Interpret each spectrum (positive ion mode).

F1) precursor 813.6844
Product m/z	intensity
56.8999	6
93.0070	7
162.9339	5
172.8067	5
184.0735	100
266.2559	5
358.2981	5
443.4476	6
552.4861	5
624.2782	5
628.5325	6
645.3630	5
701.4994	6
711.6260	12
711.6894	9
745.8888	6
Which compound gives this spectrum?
SM 42:2;O2, C47H93N2O6P, [M+H]+; sphingomyelin by its class-specific fragments. Retention time: 757 s.
Annotated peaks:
  184.0735 = C5H15NO4P+

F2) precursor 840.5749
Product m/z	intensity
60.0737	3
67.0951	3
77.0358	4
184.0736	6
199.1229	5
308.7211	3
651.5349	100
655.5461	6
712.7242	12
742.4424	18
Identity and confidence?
PG 40:6, C46H79O10P, [M+NH4]+; phosphatidylglycerol (or its isomer BMP) by its class-specific fragments. Retention time: 770 s.

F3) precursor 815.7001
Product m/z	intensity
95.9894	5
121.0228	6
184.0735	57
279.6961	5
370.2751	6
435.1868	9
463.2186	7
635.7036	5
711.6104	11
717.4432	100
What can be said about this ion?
[M+H]+ of SM 42:1;O2, C47H95N2O6P (rule-based lipid annotation). Retention time: 757 s.
Annotated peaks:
  184.0735 = C5H15NO4P+
  370.2751 = C24H36NO2+

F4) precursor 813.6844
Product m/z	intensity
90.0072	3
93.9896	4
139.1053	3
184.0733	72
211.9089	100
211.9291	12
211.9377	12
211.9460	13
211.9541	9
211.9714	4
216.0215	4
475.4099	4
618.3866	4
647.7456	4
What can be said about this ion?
Lipid: SM 42:2;O2 (C47H93N2O6P, [M+H]+). Retention time: 753 s.
Annotated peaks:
  184.0733 = C5H15NO4P+

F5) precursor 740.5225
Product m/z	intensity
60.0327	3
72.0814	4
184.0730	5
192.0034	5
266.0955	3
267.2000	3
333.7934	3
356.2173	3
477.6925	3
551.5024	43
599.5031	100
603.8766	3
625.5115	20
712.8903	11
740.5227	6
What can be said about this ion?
[M+H]+ of PE 36:4, C41H74NO8P (rule-based lipid annotation). Retention time: 756 s.
Annotated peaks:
  551.5024 = C35H67O4+ (C6H8NO4P lost)
  599.5031 = C39H67O4+ (C2H8NO4P lost)
  740.5227 = C41H75NO8P+ precursor

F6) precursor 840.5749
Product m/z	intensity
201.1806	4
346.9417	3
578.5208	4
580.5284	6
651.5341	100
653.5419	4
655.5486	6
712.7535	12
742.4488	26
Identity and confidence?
[M+NH4]+ of PG 40:6, C46H79O10P (rule-based lipid annotation). Retention time: 766 s.

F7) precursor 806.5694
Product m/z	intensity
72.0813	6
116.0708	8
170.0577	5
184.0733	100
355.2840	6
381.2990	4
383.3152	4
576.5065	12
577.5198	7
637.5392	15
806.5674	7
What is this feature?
[M+H]+ of PC 38:6, C46H80NO8P (rule-based lipid annotation). Retention time: 752 s.
Annotated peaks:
  72.0813 = C4H10N+
  116.0708 = C5H10NO2+
  170.0577 = C4H13NO4P+
  184.0733 = C5H15NO4P+
  355.2840 = C21H39O4+
  577.5198 = C37H69O4+
  806.5674 = C46H81NO8P+ precursor

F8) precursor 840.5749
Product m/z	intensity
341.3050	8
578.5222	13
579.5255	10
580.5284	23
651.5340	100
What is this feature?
PG 40:6, C46H79O10P, [M+NH4]+; phosphatidylglycerol (or its isomer BMP) by its class-specific fragments. Retention time: 745 s.
Annotated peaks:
  341.3050 = C21H41O3+

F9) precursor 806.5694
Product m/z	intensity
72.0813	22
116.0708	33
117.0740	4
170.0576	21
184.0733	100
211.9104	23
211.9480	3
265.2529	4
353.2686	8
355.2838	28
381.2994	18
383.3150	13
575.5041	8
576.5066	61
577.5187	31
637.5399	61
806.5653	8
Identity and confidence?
Level 3: PC 38:6 | C46H80NO8P | [M+H]+. Retention time: 748 s.
Annotated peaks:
  72.0813 = C4H10N+
  116.0708 = C5H10NO2+
  170.0576 = C4H13NO4P+
  184.0733 = C5H15NO4P+
  353.2686 = C21H37O4+
  355.2838 = C21H39O4+
  381.2994 = C23H41O4+
  383.3150 = C23H43O4+
  575.5041 = C37H67O4+
  577.5187 = C37H69O4+
  806.5653 = C46H81NO8P+ precursor

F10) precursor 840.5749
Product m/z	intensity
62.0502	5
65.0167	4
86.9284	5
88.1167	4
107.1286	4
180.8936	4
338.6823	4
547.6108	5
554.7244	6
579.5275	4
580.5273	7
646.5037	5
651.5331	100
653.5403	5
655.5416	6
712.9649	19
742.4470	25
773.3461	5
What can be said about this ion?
PG 40:6, C46H79O10P, [M+NH4]+; phosphatidylglycerol (or its isomer BMP) by its class-specific fragments. Only the total of carbons and double bonds is known. Retention time: 770 s.
Annotated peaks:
  646.5037 = C39H68NO6+ (C7H15O4P lost)
  651.5331 = C36H76O7P+ (C10H7NO3 lost)
  655.5416 = C39H76O5P+ (C7H7NO5 lost)

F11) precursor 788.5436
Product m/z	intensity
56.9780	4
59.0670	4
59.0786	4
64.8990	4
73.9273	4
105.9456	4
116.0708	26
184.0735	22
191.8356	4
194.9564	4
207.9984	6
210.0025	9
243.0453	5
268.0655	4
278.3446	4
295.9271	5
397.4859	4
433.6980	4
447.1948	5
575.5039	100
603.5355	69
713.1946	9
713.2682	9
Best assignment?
Level 3: PS 36:2 | C42H78NO10P | [M+H]+. Retention time: 769 s.
Annotated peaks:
  116.0708 = C5H10NO2+
  575.5039 = C37H67O4+
  603.5355 = C39H71O4+ (C3H8NO6P lost)

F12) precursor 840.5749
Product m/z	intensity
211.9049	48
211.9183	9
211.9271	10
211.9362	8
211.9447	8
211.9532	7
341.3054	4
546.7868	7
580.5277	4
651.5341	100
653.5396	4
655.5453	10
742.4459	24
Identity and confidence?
[M+NH4]+ of PG 40:6, C46H79O10P (rule-based lipid annotation). Sum composition; the individual chains are not resolved. Retention time: 765 s.
Annotated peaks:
  341.3054 = C21H41O3+

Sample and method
Sample origin: Saccharomyces cerevisiae
MS platform: Q Exactive
Study design: Targeted lipidomics validation of LipidCreator transition lists in a yeast lipid matrix. Target lipids were spiked into Saccharomyces cerevisiae extract alongside decoy lipids to assess true and false identifications. No experimental group comparison is designed.
This injection: method: LC-MS PRM, Q Exactive HF, C18 reverse phase; material: yeast lipid extract spiked with target lipid standards
Dataset: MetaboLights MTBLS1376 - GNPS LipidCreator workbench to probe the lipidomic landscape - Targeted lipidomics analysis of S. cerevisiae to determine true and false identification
